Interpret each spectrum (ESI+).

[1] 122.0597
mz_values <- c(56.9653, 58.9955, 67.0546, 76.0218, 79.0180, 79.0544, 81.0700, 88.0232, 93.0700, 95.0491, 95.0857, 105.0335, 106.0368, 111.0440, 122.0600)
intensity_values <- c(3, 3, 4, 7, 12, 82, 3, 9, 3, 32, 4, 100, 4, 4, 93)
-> Composition C7H8NO+; not identified further. Likely class: Benzene and substituted derivatives. Confidence 1.00. RT = 72 s.
Peak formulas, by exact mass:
79.0180 = C5H3O+ (C2H5N lost)
79.0544 = C6H7+ (HNCO lost)
95.0491 = C6H7O+ (HCN lost)
105.0335 = C7H5O+ (NH3 lost)
122.0600 = C7H8NO+ precursor

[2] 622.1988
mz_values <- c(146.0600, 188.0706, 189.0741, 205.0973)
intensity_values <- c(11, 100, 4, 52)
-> Not annotated. RT = 70 s

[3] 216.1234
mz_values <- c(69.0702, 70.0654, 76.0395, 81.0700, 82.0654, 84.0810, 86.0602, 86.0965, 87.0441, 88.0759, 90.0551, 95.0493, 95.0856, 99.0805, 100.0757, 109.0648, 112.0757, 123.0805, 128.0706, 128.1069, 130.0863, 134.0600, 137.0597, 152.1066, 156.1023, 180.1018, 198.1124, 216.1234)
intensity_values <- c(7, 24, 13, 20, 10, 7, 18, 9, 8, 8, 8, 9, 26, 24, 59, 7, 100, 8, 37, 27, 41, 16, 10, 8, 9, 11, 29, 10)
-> Ion C10H18NO4+, likely [M+H]+ of C10H17NO4; structure open. Confidence 0.93. RT = 65 s.
Peak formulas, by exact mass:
69.0702 = C5H9+ (C5H9NO4 lost)
70.0654 = C4H8N+ (C6H10O4 lost)
76.0395 = C2H6NO2+ (C8H12O2 lost)
81.0700 = C6H9+ (C4H9NO4 lost)
82.0654 = C5H8N+ (C5H10O4 lost)
84.0810 = C5H10N+ (C5H8O4 lost)
86.0602 = C4H8NO+ (C6H10O3 lost)
86.0965 = C5H12N+ (C5H6O4 lost)
87.0441 = C4H7O2+ (C6H11NO2 lost)
88.0759 = C4H10NO+ (C6H8O3 lost)
90.0551 = C3H8NO2+ (C7H10O2 lost)
95.0493 = C6H7O+ (C4H11NO3 lost)
95.0856 = C7H11+ (C3H7NO4 lost)
99.0805 = C6H11O+ (C4H7NO3 lost)
100.0757 = C5H10NO+ (C5H8O3 lost)
109.0648 = C7H9O+ (C3H9NO3 lost)
112.0757 = C6H10NO+ (C4H8O3 lost)
123.0805 = C8H11O+ (C2H7NO3 lost)
128.0706 = C6H10NO2+ (C4H8O2 lost)
128.1069 = C7H14NO+ (C3H4O3 lost)
130.0863 = C6H12NO2+ (C4H6O2 lost)
134.0600 = C8H8NO+ (C2H10O3 lost)
137.0597 = C8H9O2+ (C2H9NO2 lost)
152.1066 = C9H14NO+ (CH2O2 + H2O lost)
156.1023 = C8H14NO2+ (C2H4O2 lost)
180.1018 = C10H14NO2+ (2 H2O lost)
198.1124 = C10H16NO3+ (H2O lost)
216.1234 = C10H18NO4+ precursor

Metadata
Sample origin: Homo sapiens
Mass spectrometer: Q Exactive
Method: C18 positive ESI, Q Exactive
Material: urine
Extract: methanol
Clinical group: healthy
Dataset: Amerindians UrbanizationGradient
Accession: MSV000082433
